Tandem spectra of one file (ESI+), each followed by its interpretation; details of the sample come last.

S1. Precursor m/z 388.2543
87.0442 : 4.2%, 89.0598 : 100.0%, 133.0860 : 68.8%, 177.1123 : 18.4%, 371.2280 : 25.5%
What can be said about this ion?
Best structure, with high confidence: Octaethylene glycol, OCCOCCOCCOCCOCCOCCOCCOCCO (C16H34O9, [M+NH4]+). Class: Organooxygen compounds. Estimated probability 0.91. It comes off at 3.4 min.
Assigned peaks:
- 87.0442 = C4H7O2+
- 89.0598 = C4H9O2+
- 133.0860 = C6H13O3+
- 177.1123 = C8H17O4+
- 371.2280 = C16H35O9+ loss of NH3
Chance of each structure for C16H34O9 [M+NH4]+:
- 0.91 Octaethylene glycol, OCCOCCOCCOCCOCCOCCOCCOCCO
- 0.09 something else

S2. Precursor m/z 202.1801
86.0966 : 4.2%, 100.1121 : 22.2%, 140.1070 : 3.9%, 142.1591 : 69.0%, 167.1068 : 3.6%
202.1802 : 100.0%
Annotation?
Ion C11H24NO2+, likely [M+H]+ of C11H23NO2; structure open. Estimated probability 0.98. It comes off at 3.4 min.
Assigned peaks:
- 86.0966 = C5H12N+
- 100.1121 = C6H14N+
- 140.1070 = C8H14NO+ loss of C3H10O
- 142.1591 = C9H20N+ loss of C2H4O2
- 202.1802 = C11H24NO2+ (precursor)

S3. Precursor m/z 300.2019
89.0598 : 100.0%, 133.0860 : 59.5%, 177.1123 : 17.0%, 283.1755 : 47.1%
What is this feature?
Best structure, with high confidence: Hexaethylene glycol, OCCOCCOCCOCCOCCOCCO (C12H26O7, [M+NH4]+). Class: Organooxygen compounds. Estimated probability 0.95. It comes off at 2.8 min.
Assigned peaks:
- 89.0598 = C4H9O2+
- 133.0860 = C6H13O3+
- 283.1755 = C12H27O7+ loss of NH3
Chance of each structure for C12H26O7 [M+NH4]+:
- 0.95 Hexaethylene glycol, OCCOCCOCCOCCOCCOCCO
- 0.05 something else

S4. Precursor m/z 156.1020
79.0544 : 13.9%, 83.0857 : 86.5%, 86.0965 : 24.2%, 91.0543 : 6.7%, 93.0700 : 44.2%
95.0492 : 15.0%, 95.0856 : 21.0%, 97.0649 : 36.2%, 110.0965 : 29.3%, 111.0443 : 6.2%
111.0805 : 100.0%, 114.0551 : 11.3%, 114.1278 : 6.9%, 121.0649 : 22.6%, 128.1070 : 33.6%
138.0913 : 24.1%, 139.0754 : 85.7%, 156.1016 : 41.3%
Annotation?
Ion formula C8H14NO2+; adduct and structure open. Estimated probability 1.00. It comes off at 3.2 min.
Assigned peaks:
- 79.0544 = C6H7+ loss of C2H7NO2
- 83.0857 = C6H11+ loss of C2H3NO2
- 86.0965 = C5H12N+ loss of C3H2O2
- 91.0543 = C7H7+ loss of CH7NO2
- 93.0700 = C7H9+ loss of CH5NO2
- 95.0492 = C6H7O+ loss of C2H7NO
- 95.0856 = C7H11+ loss of CH3NO2
- 97.0649 = C6H9O+ loss of C2H5NO
- 110.0965 = C7H12N+ loss of CH2O2
- 111.0443 = C6H7O2+ loss of C2H7N
- 111.0805 = C7H11O+ loss of CH3NO
- 114.0551 = C5H8NO2+ loss of C3H6
- 121.0649 = C8H9O+ loss of H2O + NH3
- 128.1070 = C7H14NO+ loss of CO
- 138.0913 = C8H12NO+ loss of H2O
- 139.0754 = C8H11O2+ loss of NH3
- 156.1016 = C8H14NO2+ (precursor)

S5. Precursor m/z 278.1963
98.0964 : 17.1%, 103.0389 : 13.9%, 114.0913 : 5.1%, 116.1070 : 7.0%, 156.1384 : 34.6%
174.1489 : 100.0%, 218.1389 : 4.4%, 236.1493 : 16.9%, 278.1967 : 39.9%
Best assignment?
Ion formula C13H28NO5+; adduct and structure open. Class: Carboxylic acids and derivatives. Estimated probability 0.97. It comes off at 3.0 min.
Assigned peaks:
- 98.0964 = C6H12N+
- 103.0389 = C4H7O3+
- 114.0913 = C6H12NO+
- 116.1070 = C6H14NO+
- 156.1384 = C9H18NO+
- 174.1489 = C9H20NO2+
- 218.1389 = C10H20NO4+ loss of C3H8O
- 236.1493 = C10H22NO5+ loss of C3H6
- 278.1967 = C13H28NO5+ (precursor)

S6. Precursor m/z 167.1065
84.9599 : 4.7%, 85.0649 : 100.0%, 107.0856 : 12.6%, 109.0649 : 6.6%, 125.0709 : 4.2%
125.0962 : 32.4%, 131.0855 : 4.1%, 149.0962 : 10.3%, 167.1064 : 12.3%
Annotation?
Ion formula C10H15O2+; adduct and structure open. Possibly formed in the source. Estimated probability 1.00. It comes off at 3.3 min.
Assigned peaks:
- 85.0649 = C5H9O+ loss of C5H6O
- 107.0856 = C8H11+ loss of C2H4O2
- 109.0649 = C7H9O+ loss of C3H6O
- 125.0962 = C8H13O+ loss of C2H2O
- 131.0855 = C10H11+ loss of 2 H2O
- 149.0962 = C10H13O+ loss of H2O
- 167.1064 = C10H15O2+ (precursor)

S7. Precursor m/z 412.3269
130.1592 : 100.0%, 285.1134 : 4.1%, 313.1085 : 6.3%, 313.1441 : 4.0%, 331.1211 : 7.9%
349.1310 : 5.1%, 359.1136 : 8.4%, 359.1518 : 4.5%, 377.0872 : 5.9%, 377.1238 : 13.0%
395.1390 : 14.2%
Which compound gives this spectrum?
Unknown. It comes off at 3.0 min.

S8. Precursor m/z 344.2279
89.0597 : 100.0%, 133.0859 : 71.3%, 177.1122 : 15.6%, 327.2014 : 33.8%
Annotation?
Best structure, with high confidence: heptaethylene glycol, OCCOCCOCCOCCOCCOCCOCCO (C14H30O8, [M+NH4]+). Class: Organooxygen compounds. Estimated probability 0.96. It comes off at 3.3 min.
Assigned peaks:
- 89.0597 = C4H9O2+
- 133.0859 = C6H13O3+
- 177.1122 = C8H17O4+
- 327.2014 = C14H31O8+ loss of NH3
Chance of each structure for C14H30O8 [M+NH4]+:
- 0.96 heptaethylene glycol, OCCOCCOCCOCCOCCOCCOCCO
- 0.04 something else

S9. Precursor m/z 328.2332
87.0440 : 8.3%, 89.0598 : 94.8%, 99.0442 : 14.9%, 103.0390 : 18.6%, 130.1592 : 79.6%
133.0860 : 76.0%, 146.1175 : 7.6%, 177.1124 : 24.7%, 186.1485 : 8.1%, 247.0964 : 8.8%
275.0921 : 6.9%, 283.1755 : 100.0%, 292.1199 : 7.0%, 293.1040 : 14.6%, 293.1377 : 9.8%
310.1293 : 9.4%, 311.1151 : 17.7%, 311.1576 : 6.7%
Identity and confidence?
Ion formula C14H34NO7+; adduct and structure open. Class: Organooxygen compounds. Estimated probability 0.95. It comes off at 2.9 min.
Assigned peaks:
- 87.0440 = C4H7O2+
- 89.0598 = C4H9O2+
- 99.0442 = C5H7O2+
- 103.0390 = C4H7O3+
- 133.0860 = C6H13O3+
- 177.1124 = C8H17O4+
- 283.1755 = C12H27O7+ loss of C2H7N

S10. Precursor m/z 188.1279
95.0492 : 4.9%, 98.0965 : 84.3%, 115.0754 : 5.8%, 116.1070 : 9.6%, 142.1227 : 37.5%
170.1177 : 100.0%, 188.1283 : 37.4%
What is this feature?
Ion formula C9H18NO3+; adduct and structure open. Estimated probability 1.00. It comes off at 3.1 min.
Assigned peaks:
- 95.0492 = C6H7O+ loss of C3H11NO2
- 98.0965 = C6H12N+ loss of C3H6O3
- 115.0754 = C6H11O2+ loss of C3H7NO
- 116.1070 = C6H14NO+ loss of C3H4O2
- 142.1227 = C8H16NO+ loss of CH2O2
- 170.1177 = C9H16NO2+ loss of H2O
- 188.1283 = C9H18NO3+ (precursor)

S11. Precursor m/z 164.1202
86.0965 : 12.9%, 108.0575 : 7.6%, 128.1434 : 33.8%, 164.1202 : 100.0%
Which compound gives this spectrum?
Ion C8H19ClN+, likely [M+H]+ of C8H18ClN; structure open. Class: Organonitrogen compounds. Estimated probability 0.99. It comes off at 3.4 min.
Assigned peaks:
- 86.0965 = C5H12N+ loss of C3H7Cl
- 108.0575 = C4H11ClN+ loss of C4H8
- 128.1434 = C8H18N+ loss of HCl
- 164.1202 = C8H19ClN+ (precursor)
Chance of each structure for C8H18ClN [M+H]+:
- 0.14 N-butyl-3-chlorobutan-1-amine, CCCCNCCC(C)Cl
- 0.04 N-butyl-2-chlorobutan-1-amine, CCCCNCC(Cl)CC
- 0.82 something else

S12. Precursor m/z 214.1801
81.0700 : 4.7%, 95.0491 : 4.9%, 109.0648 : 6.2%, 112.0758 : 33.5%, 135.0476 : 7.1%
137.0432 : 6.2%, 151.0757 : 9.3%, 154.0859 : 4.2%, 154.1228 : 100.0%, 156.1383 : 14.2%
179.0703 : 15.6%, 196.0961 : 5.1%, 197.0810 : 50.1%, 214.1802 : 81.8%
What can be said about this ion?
Ion formula C12H24NO2+; adduct and structure open. Estimated probability 0.99. It comes off at 3.1 min.
Assigned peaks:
- 81.0700 = C6H9+
- 95.0491 = C6H7O+
- 109.0648 = C7H9O+
- 112.0758 = C6H10NO+
- 154.1228 = C9H16NO+ loss of C3H8O
- 156.1383 = C9H18NO+ loss of C3H6O
- 214.1802 = C12H24NO2+ (precursor)

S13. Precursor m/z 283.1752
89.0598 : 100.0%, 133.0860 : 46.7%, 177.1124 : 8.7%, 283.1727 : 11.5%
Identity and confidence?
Hexaethylene glycol, C12H26O7, [M+H]+, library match (level 2). SMILES OCCOCCOCCOCCOCCOCCO. Compound class: Organooxygen compounds. Possibly an in-source product of S9. It comes off at 3.0 min.
Assigned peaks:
- 89.0598 = C4H9O2+
- 133.0860 = C6H13O3+
- 177.1124 = C8H17O4+
- 283.1727 = C12H27O7+ (precursor)

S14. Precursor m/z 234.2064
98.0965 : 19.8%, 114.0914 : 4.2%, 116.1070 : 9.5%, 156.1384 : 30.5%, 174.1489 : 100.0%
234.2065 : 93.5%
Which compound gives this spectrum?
Ion formula C12H28NO3+; adduct and structure open. Class: Organooxygen compounds. Estimated probability 1.00. It comes off at 3.0 min.
Assigned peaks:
- 98.0965 = C6H12N+
- 114.0914 = C6H12NO+
- 116.1070 = C6H14NO+
- 156.1384 = C9H18NO+ loss of C3H10O2
- 174.1489 = C9H20NO2+ loss of C3H8O
- 234.2065 = C12H28NO3+ (precursor)

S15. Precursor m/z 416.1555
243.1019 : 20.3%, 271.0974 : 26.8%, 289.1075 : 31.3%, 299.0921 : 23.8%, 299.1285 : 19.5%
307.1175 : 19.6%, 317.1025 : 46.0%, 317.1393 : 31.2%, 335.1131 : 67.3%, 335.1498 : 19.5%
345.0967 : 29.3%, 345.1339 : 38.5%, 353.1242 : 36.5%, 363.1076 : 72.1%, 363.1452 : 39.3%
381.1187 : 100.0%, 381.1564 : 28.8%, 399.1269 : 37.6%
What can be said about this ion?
Ion C18H26NO10+, likely [M+NH4]+ of C18H22O10; structure open. Estimated probability 0.98. It comes off at 3.3 min.
Assigned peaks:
- 243.1019 = C15H15O3+
- 271.0974 = C16H15O4+
- 289.1075 = C16H17O5+
- 299.0921 = C17H15O5+
- 307.1175 = C16H19O6+
- 317.1025 = C17H17O6+ loss of CH9NO4
- 335.1131 = C17H19O7+ loss of CH7NO3
- 345.0967 = C18H17O7+ loss of H9NO3
- 353.1242 = C17H21O8+ loss of CH5NO2
- 363.1076 = C18H19O8+ loss of 2 H2O + NH3
- 381.1187 = C18H21O9+ loss of H2O + NH3

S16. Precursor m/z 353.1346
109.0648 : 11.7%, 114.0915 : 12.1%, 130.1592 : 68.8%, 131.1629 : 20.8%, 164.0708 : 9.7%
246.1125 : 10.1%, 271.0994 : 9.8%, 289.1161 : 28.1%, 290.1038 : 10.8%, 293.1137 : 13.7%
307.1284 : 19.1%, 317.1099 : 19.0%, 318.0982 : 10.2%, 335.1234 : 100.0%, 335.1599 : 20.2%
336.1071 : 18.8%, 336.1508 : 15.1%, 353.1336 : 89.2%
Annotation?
Tentative composition C16H21N2O7+. Estimated probability 0.72. It comes off at 2.8 min.
Assigned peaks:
- 109.0648 = C7H9O+
- 114.0915 = C6H12NO+
- 164.0708 = C9H10NO2+
- 246.1125 = C14H16NO3+
- 289.1161 = C12H19NO7+•
- 293.1137 = C14H17N2O5+ loss of C2H4O2
- 307.1284 = C15H19N2O5+ loss of CH2O2
- 318.0982 = C16H16NO6+ loss of H2O + NH3
- 335.1234 = C16H19N2O6+ loss of H2O
- 336.1071 = C16H18NO7+ loss of NH3
- 353.1336 = C16H21N2O7+ (precursor)

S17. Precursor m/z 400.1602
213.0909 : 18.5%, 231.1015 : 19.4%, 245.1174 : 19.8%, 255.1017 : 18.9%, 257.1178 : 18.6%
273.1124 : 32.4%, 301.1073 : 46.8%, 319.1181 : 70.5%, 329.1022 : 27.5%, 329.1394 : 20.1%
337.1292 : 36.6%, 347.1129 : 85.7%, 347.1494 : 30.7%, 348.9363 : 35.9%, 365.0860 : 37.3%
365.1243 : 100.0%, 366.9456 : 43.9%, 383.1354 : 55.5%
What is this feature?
Ion C18H26NO9+, likely [M+NH4]+ of C18H22O9; structure open. Estimated probability 0.97. It comes off at 3.1 min.
Assigned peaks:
- 213.0909 = C14H13O2+
- 231.1015 = C14H15O3+
- 245.1174 = C15H17O3+
- 255.1017 = C16H15O3+
- 257.1178 = C16H17O3+
- 273.1124 = C16H17O4+
- 301.1073 = C17H17O5+ loss of CH9NO4
- 319.1181 = C17H19O6+ loss of CH7NO3
- 329.1022 = C18H17O6+ loss of H9NO3
- 337.1292 = C17H21O7+ loss of CH5NO2
- 347.1129 = C18H19O7+ loss of 2 H2O + NH3
- 365.1243 = C18H21O8+ loss of H2O + NH3

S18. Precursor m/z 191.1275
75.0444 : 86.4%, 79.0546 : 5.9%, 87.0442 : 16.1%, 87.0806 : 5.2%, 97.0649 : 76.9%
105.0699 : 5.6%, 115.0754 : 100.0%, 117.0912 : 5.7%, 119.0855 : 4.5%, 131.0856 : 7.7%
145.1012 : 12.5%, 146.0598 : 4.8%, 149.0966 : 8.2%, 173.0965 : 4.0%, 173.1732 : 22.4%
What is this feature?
Ion formula C9H19O4+; adduct and structure open. Estimated probability 1.00. It comes off at 3.2 min.
Assigned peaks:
- 75.0444 = C3H7O2+
- 79.0546 = C6H7+
- 87.0442 = C4H7O2+
- 87.0806 = C5H11O+
- 97.0649 = C6H9O+ loss of C3H10O3
- 105.0699 = C8H9+ loss of CH10O4
- 115.0754 = C6H11O2+ loss of C3H8O2
- 117.0912 = C6H13O2+ loss of C3H6O2
- 119.0855 = C9H11+ loss of H8O4

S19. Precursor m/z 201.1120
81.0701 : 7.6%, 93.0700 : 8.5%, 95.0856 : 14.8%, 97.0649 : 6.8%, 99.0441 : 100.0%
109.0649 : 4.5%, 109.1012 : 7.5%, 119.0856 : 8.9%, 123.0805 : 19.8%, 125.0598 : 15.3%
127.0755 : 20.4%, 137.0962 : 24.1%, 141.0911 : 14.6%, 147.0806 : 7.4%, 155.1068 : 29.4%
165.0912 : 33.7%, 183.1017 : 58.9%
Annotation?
Ion formula C10H17O4+; adduct and structure open. Estimated probability 1.00. It comes off at 3.3 min.
Assigned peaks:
- 81.0701 = C6H9+
- 93.0700 = C7H9+
- 95.0856 = C7H11+
- 97.0649 = C6H9O+
- 99.0441 = C5H7O2+
- 109.0649 = C7H9O+ loss of C3H8O3
- 109.1012 = C8H13+ loss of C2H4O4
- 119.0856 = C9H11+ loss of CH6O4
- 123.0805 = C8H11O+ loss of C2H6O3
- 125.0598 = C7H9O2+ loss of C3H8O2
- 127.0755 = C7H11O2+ loss of C3H6O2
- 137.0962 = C9H13O+ loss of CH2O2 + H2O
- 141.0911 = C8H13O2+ loss of C2H4O2
- 147.0806 = C10H11O+ loss of 3 H2O
- 155.1068 = C9H15O2+ loss of CH2O2
- 165.0912 = C10H13O2+ loss of 2 H2O
- 183.1017 = C10H15O3+ loss of H2O

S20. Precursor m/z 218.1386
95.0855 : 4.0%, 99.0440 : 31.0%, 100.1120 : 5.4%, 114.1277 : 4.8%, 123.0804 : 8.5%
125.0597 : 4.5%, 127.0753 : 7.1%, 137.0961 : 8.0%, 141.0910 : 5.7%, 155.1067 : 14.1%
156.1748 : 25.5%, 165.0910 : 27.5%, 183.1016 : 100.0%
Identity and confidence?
Ion formula C10H20NO4+; adduct and structure open. Estimated probability 1.00. It comes off at 3.3 min.
Assigned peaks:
- 95.0855 = C7H11+
- 99.0440 = C5H7O2+
- 123.0804 = C8H11O+ loss of C2H9NO3
- 125.0597 = C7H9O2+ loss of C3H11NO2
- 127.0753 = C7H11O2+ loss of C3H9NO2
- 137.0961 = C9H13O+ loss of CH7NO3
- 141.0910 = C8H13O2+ loss of C2H7NO2
- 155.1067 = C9H15O2+ loss of CH5NO2
- 165.0910 = C10H13O2+ loss of 2 H2O + NH3
- 183.1016 = C10H15O3+ loss of H2O + NH3

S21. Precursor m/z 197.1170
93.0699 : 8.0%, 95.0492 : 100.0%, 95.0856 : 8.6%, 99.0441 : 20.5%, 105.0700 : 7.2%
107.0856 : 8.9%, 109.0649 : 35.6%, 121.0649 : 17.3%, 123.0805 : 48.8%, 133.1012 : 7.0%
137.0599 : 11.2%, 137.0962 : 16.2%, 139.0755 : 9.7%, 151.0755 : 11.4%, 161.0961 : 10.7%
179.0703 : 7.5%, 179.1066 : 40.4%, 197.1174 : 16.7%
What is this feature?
Ion formula C11H17O3+; adduct and structure open. Estimated probability 0.99. It comes off at 3.1 min.
Assigned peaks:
- 93.0699 = C7H9+
- 95.0492 = C6H7O+
- 95.0856 = C7H11+
- 99.0441 = C5H7O2+ loss of C6H10O
- 105.0700 = C8H9+ loss of C3H8O3
- 107.0856 = C8H11+ loss of C3H6O3
- 109.0649 = C7H9O+ loss of C4H8O2
- 121.0649 = C8H9O+ loss of C3H8O2
- 123.0805 = C8H11O+ loss of C3H6O2
- 133.1012 = C10H13+ loss of CH2O2 + H2O
- 137.0599 = C8H9O2+ loss of C3H8O
- 137.0962 = C9H13O+ loss of C2H4O2
- 139.0755 = C8H11O2+ loss of C3H6O
- 151.0755 = C9H11O2+ loss of C2H6O
- 161.0961 = C11H13O+ loss of 2 H2O
- 179.1066 = C11H15O2+ loss of H2O
- 197.1174 = C11H17O3+ (precursor)

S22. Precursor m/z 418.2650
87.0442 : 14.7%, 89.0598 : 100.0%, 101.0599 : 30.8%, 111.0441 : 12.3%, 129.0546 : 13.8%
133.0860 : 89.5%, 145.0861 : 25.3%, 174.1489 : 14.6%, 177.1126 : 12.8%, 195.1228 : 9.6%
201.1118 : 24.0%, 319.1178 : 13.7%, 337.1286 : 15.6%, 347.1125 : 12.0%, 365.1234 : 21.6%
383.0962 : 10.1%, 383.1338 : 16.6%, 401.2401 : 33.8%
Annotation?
Ion C17H40NO10+, likely [M+NH4]+ of C17H36O10; structure open. Estimated probability 0.97. It comes off at 3.4 min.
Assigned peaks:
- 87.0442 = C4H7O2+
- 89.0598 = C4H9O2+
- 101.0599 = C5H9O2+
- 111.0441 = C6H7O2+
- 129.0546 = C6H9O3+
- 133.0860 = C6H13O3+
- 145.0861 = C7H13O3+
- 174.1489 = C9H20NO2+
- 177.1126 = C8H17O4+
- 195.1228 = C8H19O5+
- 201.1118 = C10H17O4+

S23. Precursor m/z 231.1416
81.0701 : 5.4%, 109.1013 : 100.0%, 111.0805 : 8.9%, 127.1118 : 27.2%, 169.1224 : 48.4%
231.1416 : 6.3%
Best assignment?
Ion formula C12H23O2S+; adduct and structure open. Estimated probability 0.99. It comes off at 3.4 min.
Assigned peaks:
- 81.0701 = C6H9+
- 109.1013 = C8H13+
- 111.0805 = C7H11O+
- 127.1118 = C8H15O+
- 169.1224 = C10H17O2+ loss of C2H6S
- 231.1416 = C12H23O2S+ (precursor)

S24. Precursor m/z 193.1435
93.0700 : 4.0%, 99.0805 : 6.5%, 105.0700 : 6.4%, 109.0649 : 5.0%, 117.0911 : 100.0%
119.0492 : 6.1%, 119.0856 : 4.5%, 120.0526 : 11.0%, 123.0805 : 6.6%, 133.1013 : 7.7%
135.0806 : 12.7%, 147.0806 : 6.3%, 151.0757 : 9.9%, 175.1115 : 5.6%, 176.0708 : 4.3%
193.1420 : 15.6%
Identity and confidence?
Ion C9H21O4+, likely [M+H]+ of C9H20O4; structure open. Class: Organooxygen compounds. Estimated probability 0.96. It comes off at 3.4 min.
Assigned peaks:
- 93.0700 = C7H9+
- 99.0805 = C6H11O+ loss of C3H10O3
- 105.0700 = C8H9+ loss of CH12O4
- 109.0649 = C7H9O+ loss of C2H12O3
- 117.0911 = C6H13O2+ loss of C3H8O2
- 123.0805 = C8H11O+ loss of CH10O3
- 193.1420 = C9H21O4+ (precursor)

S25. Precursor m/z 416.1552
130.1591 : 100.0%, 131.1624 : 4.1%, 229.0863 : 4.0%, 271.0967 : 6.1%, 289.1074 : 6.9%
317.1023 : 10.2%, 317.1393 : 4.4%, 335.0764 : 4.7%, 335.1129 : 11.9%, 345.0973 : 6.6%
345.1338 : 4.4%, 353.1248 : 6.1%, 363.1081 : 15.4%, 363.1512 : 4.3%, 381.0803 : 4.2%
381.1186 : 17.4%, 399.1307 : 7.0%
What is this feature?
Ion formula C18H26NO10+; adduct and structure open. Estimated probability 0.99. It comes off at 2.9 min.
Assigned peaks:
- 271.0967 = C16H15O4+
- 289.1074 = C16H17O5+
- 317.1023 = C17H17O6+ loss of CH9NO4
- 335.0764 = C16H15O8+ loss of C2H11NO2
- 335.1129 = C17H19O7+ loss of CH7NO3
- 345.0973 = C18H17O7+ loss of H9NO3
- 363.1081 = C18H19O8+ loss of 2 H2O + NH3
- 381.1186 = C18H21O9+ loss of H2O + NH3

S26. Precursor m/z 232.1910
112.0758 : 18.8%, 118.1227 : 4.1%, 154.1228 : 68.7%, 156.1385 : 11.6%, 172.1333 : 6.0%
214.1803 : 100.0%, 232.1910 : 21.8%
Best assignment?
Ion C12H26NO3+, likely [M+H]+ of C12H25NO3; structure open. Estimated probability 0.98. It comes off at 2.8 min.
Assigned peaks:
- 112.0758 = C6H10NO+
- 118.1227 = C6H16NO+
- 154.1228 = C9H16NO+ loss of C3H10O2
- 156.1385 = C9H18NO+ loss of C3H8O2
- 172.1333 = C9H18NO2+ loss of C3H8O
- 214.1803 = C12H24NO2+ loss of H2O
- 232.1910 = C12H26NO3+ (precursor)

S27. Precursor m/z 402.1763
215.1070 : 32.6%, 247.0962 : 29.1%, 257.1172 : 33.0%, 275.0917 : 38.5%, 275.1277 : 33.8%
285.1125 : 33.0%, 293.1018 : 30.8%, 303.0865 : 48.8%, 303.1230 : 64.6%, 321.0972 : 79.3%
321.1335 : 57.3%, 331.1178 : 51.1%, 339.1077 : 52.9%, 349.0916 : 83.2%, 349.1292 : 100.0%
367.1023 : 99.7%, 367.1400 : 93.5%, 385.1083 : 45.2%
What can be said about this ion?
Ion C18H28NO9+, likely [M+NH4]+ of C18H24O9; structure open. Estimated probability 0.97. It comes off at 3.3 min.
Assigned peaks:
- 215.1070 = C14H15O2+
- 257.1172 = C16H17O3+
- 275.0917 = C15H15O5+
- 275.1277 = C16H19O4+
- 285.1125 = C17H17O4+
- 293.1018 = C15H17O6+
- 303.0865 = C16H15O6+ loss of C2H13NO3
- 303.1230 = C17H19O5+ loss of CH9NO4
- 321.0972 = C16H17O7+ loss of C2H11NO2
- 321.1335 = C17H21O6+ loss of CH7NO3
- 331.1178 = C18H19O6+ loss of H9NO3
- 339.1077 = C16H19O8+ loss of C2H9NO
- 349.1292 = C18H21O7+ loss of 2 H2O + NH3
- 367.1400 = C18H23O8+ loss of H2O + NH3

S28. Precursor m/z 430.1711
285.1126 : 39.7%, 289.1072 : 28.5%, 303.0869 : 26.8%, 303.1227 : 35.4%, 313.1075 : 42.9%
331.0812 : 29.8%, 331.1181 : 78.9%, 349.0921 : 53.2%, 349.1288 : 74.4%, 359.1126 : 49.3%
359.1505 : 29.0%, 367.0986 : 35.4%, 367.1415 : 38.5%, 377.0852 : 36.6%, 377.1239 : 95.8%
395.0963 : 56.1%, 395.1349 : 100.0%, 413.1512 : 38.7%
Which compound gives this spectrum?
Ion formula C19H28NO10+; adduct and structure open. Estimated probability 1.00. It comes off at 3.1 min.
Assigned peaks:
- 285.1126 = C17H17O4+
- 289.1072 = C16H17O5+
- 303.0869 = C16H15O6+
- 303.1227 = C17H19O5+
- 313.1075 = C18H17O5+
- 331.0812 = C17H15O7+ loss of C2H13NO3
- 331.1181 = C18H19O6+ loss of CH9NO4
- 349.0921 = C17H17O8+ loss of C2H11NO2
- 349.1288 = C18H21O7+ loss of CH7NO3
- 359.1126 = C19H19O7+ loss of H9NO3
- 377.1239 = C19H21O8+ loss of 2 H2O + NH3
- 395.1349 = C19H23O9+ loss of H2O + NH3

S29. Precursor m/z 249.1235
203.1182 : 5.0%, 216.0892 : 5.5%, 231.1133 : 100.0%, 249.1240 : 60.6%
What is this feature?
Ion C13H17N2O3+, likely [M+H]+ of C13H16N2O3; structure open. Estimated probability 0.71. It comes off at 2.9 min.
Assigned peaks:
- 203.1182 = C12H15N2O+ loss of CH2O2
- 231.1133 = C13H15N2O2+ loss of H2O
- 249.1240 = C13H17N2O3+ (precursor)
Chance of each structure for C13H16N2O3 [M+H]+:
- 0.06 CC1=C(N2CC2)C(=O)C(CCO)=C(N2CC2)C1=O
- 0.06 Cc1c(CO)c2c(n1C)C(=O)C=C(N(C)C)C2=O
- 0.88 something else

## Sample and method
Source given for the study: environmental samples
Instrument: Q Exactive
Study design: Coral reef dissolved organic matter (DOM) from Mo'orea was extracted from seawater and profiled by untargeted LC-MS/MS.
Method: Q Exactive LC-MS/MS, PPL extract
Setting: coral reef, Mo'orea
Material: seawater DOM (PPL extract)
Title: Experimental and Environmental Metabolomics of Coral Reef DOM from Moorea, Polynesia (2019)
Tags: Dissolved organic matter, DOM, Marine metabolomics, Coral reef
